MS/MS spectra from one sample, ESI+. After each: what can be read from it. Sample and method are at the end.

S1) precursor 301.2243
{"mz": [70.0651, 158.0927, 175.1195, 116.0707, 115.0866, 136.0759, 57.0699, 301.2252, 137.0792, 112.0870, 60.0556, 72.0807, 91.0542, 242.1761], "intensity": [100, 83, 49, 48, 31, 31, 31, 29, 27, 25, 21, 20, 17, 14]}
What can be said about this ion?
Likely formula C14H28N4O3 ([M+H]+, ion C14H29N4O3+). Likely class: Carboxylic acids and derivatives. Estimated probability 0.97. Retention time: 314 s.
Annotated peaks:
  301.2252: C14H29N4O3+ (precursor)
  242.1761: C13H24NO3+ (CH5N3 lost)
  175.1195: C6H15N4O2+
  158.0927: C6H12N3O2+
  136.0759: C8H10NO+
  116.0707: C5H10NO2+
  115.0866: C5H11N2O+
  112.0870: C5H10N3+
  91.0542: C7H7+
  72.0807: C4H10N+
  70.0651: C4H8N+
  57.0699: C4H9+
Chance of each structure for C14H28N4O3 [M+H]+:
  5-(diaminomethylideneamino)-2-(octanoylamino)pentanoic acid, CCCCCCCC(=O)NC(CCCNC(=N)N)C(=O)O (in silico) 12%
  not listed 88%

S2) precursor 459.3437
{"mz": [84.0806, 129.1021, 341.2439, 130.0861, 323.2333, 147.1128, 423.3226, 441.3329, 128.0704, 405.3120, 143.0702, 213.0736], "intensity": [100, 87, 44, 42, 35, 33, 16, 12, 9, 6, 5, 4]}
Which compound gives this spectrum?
Likely formula C24H46N2O6 ([M+H]+, ion C24H47N2O6+). Likely class: Carboxylic acids and derivatives. Estimated probability 0.99. Retention time: 317 s.
Annotated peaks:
  441.3329: C24H45N2O5+ (H2O lost)
  423.3226: C24H43N2O4+ (2 H2O lost)
  405.3120: C24H41N2O3+ (3 H2O lost)
  341.2439: C18H33N2O4+
  147.1128: C6H15N2O2+
  143.0702: C7H11O3+
  130.0861: C6H12NO2+
  129.1021: C6H13N2O+
  128.0704: C6H10NO2+
  84.0806: C5H10N+

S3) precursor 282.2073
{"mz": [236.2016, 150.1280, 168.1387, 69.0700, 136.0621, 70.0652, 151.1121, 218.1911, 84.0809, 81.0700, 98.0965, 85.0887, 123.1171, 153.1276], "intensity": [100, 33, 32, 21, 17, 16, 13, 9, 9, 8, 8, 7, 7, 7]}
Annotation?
Likely formula C16H27NO3 ([M+H]+, ion C16H28NO3+). Estimated probability 0.90. Retention time: 318 s.
Annotated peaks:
  236.2016: C15H26NO+ (CH2O2 lost)
  218.1911: C15H24N+ (CH2O2 + H2O lost)
  168.1387: C10H18NO+
  153.1276: C10H17O+
  151.1121: C10H15O+
  150.1280: C10H16N+
  123.1171: C9H15+
  98.0965: C6H12N+
  84.0809: C5H10N+
  81.0700: C6H9+
  70.0652: C4H8N+
  69.0700: C5H9+

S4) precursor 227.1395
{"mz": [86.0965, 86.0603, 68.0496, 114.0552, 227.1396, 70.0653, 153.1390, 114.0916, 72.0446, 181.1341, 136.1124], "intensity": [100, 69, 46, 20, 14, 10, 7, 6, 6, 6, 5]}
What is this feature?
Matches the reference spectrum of cyclo(L-Leu-L-4-Hyp). Formula C11H18N2O3, ion [M+H]+, structure CC(C)CC1NC(=O)C2CC(O)CN2C1=O. No standard was run, so an isomer is possible. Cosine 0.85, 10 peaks. Retention time: 319 s.
Annotated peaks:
  227.1396: C11H19N2O3+ (precursor)
  181.1341: C10H17N2O+ (CH2O2 lost)
  153.1390: C9H17N2+ (C2H2O3 lost)
  136.1124: C9H14N+ (C2H5NO3 lost)
  114.0916: C6H12NO+
  114.0552: C5H8NO2+
  86.0965: C5H12N+
  86.0603: C4H8NO+
  68.0496: C4H6N+

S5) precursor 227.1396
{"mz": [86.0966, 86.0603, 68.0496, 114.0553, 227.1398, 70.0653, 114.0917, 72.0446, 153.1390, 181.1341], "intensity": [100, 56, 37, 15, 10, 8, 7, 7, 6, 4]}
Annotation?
[M+H]+ of C11H18N2O3. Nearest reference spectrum cyclo(L-Leu-L-4-Hyp), CC(C)CC1NC(=O)C2CC(O)CN2C1=O; the fit is partial, so an isomer is as likely. Retention time: 323 s.
Annotated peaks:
  227.1398: C11H19N2O3+ (precursor)
  181.1341: C10H17N2O+ (CH2O2 lost)
  153.1390: C9H17N2+ (C2H2O3 lost)
  114.0917: C6H12NO+
  114.0553: C5H8NO2+
  86.0966: C5H12N+
  86.0603: C4H8NO+
  72.0446: C3H6NO+
  70.0653: C4H8N+
  68.0496: C4H6N+

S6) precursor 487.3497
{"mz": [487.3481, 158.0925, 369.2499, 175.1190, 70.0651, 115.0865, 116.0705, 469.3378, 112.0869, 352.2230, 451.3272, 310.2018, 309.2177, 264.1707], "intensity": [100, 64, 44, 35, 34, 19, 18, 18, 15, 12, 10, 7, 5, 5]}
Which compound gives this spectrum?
Likely formula C24H46N4O6 ([M+H]+, ion C24H47N4O6+). Likely class: Carboxylic acids and derivatives. Estimated probability 0.99. Retention time: 324 s.
Annotated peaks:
  487.3481: C24H47N4O6+ (precursor)
  469.3378: C24H45N4O5+ (H2O lost)
  451.3272: C24H43N4O4+ (2 H2O lost)
  369.2499: C18H33N4O4+
  310.2018: C17H28NO4+
  309.2177: C17H29N2O3+
  264.1707: C14H22N3O2+
  175.1190: C6H15N4O2+
  158.0925: C6H12N3O2+
  116.0705: C5H10NO2+
  115.0865: C5H11N2O+
  112.0869: C5H10N3+
  70.0651: C4H8N+

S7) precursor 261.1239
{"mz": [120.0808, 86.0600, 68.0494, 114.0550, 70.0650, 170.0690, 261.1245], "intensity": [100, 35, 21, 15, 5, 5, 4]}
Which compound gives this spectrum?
C14H16N2O3, [M+H]+: cyclo(Phe-4-Hyp) or an isomer (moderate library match). O=C1NC(Cc2ccccc2)C(=O)N2CC(O)CC12. Belongs to Organic acids and derivatives > Carboxylic acids and derivatives. Retention time: 327 s.
Annotated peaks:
  261.1245: C14H17N2O3+ (precursor)
  120.0808: C8H10N+
  114.0550: C5H8NO2+
  86.0600: C4H8NO+
  70.0650: C4H8N+
  68.0494: C4H6N+

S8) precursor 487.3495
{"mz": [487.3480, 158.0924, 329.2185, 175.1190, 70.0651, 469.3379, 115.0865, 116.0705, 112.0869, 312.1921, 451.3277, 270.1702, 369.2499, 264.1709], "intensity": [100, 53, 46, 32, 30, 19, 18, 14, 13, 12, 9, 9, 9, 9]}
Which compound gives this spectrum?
Likely formula C24H46N4O6 ([M+H]+, ion C24H47N4O6+). Estimated probability 0.97. Retention time: 328 s.
Annotated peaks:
  487.3480: C24H47N4O6+ (precursor)
  469.3379: C24H45N4O5+ (H2O lost)
  451.3277: C24H43N4O4+ (2 H2O lost)
  369.2499: C18H33N4O4+
  329.2185: C15H29N4O4+
  312.1921: C15H26N3O4+
  270.1702: C14H24NO4+
  264.1709: C14H22N3O2+
  175.1190: C6H15N4O2+
  158.0924: C6H12N3O2+
  116.0705: C5H10NO2+
  115.0865: C5H11N2O+
  112.0869: C5H10N3+
  70.0651: C4H8N+

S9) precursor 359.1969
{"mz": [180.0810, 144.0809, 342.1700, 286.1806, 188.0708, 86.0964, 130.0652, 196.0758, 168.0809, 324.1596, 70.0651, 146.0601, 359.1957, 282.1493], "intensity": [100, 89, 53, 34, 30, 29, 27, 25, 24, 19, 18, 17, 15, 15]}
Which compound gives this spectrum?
Likely formula C20H26N2O4 ([M+H]+, ion C20H27N2O4+). Estimated probability 0.86. Retention time: 330 s.
Annotated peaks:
  359.1957: C20H27N2O4+ (precursor)
  342.1700: C20H24NO4+ (NH3 lost)
  324.1596: C20H22NO3+ (H2O + NH3 lost)
  286.1806: C18H24NO2+ (C2H3NO2 lost)
  282.1493: C18H20NO2+ (C2H7NO2 lost)
  196.0758: C13H10NO+
  188.0708: C11H10NO2+
  180.0810: C13H10N+
  168.0809: C12H10N+
  146.0601: C9H8NO+
  144.0809: C10H10N+
  130.0652: C9H8N+
  86.0964: C5H12N+
  70.0651: C4H8N+
Chance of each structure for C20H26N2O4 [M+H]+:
  O=C(O)CCCCCCCC1NC(C(=O)O)Cc2c1[nH]c1ccccc21 (in silico) 15%
  not listed 85%

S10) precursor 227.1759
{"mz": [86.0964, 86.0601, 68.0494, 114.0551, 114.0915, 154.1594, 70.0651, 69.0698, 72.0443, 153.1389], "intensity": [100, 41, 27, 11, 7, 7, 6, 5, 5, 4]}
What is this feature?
Ion formula C12H23N2O2+; adduct and structure open. Likely class: Carboxylic acids and derivatives. Estimated probability 0.99. Retention time: 331 s.
Annotated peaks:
  154.1594: C10H20N+ (C2H3NO2 lost)
  153.1389: C9H17N2+ (C3H6O2 lost)
  114.0915: C6H12NO+
  114.0551: C5H8NO2+
  86.0964: C5H12N+
  86.0601: C4H8NO+
  72.0443: C3H6NO+
  70.0651: C4H8N+
  69.0698: C5H9+
  68.0494: C4H6N+

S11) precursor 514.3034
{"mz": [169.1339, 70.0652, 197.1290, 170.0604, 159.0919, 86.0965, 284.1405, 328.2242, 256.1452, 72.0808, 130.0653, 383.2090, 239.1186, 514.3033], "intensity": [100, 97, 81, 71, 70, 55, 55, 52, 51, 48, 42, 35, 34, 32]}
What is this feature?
Likely formula C27H39N5O5 ([M+H]+, ion C27H40N5O5+). Likely class: Polypeptides. Estimated probability 1.00. Retention time: 333 s.
Annotated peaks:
  514.3033: C27H40N5O5+ (precursor)
  383.2090: C21H27N4O3+
  328.2242: C16H30N3O4+
  284.1405: C16H18N3O2+
  256.1452: C15H18N3O+
  239.1186: C15H15N2O+
  197.1290: C10H17N2O2+
  170.0604: C11H8NO+
  169.1339: C9H17N2O+
  159.0919: C10H11N2+
  130.0653: C9H8N+
  86.0965: C5H12N+
  72.0808: C4H10N+
  70.0652: C4H8N+

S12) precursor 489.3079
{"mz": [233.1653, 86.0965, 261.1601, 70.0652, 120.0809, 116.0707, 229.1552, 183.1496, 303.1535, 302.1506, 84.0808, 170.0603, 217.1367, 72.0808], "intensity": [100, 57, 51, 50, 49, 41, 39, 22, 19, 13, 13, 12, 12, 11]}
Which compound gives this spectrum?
Likely formula C26H40N4O5 ([M+H]+, ion C26H41N4O5+). Likely class: Polypeptides. Estimated probability 0.99. Retention time: 333 s.
Annotated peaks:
  302.1506: C16H20N3O3+
  261.1601: C15H21N2O2+
  233.1653: C14H21N2O+
  229.1552: C11H21N2O3+
  183.1496: C10H19N2O+
  170.0603: C11H8NO+
  120.0809: C8H10N+
  116.0707: C5H10NO2+
  86.0965: C5H12N+
  84.0808: C5H10N+
  72.0808: C4H10N+
  70.0652: C4H8N+

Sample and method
Organism or sample type: Burkholderia
Instrument: Orbitrap ID-X
Extract: butanol
Method: Orbitrap ID-X LC-MS/MS
Medium: 2S4G
Dataset: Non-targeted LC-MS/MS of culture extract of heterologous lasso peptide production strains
Keywords: Lasso Peptides, Heterologous Production, Natural Products
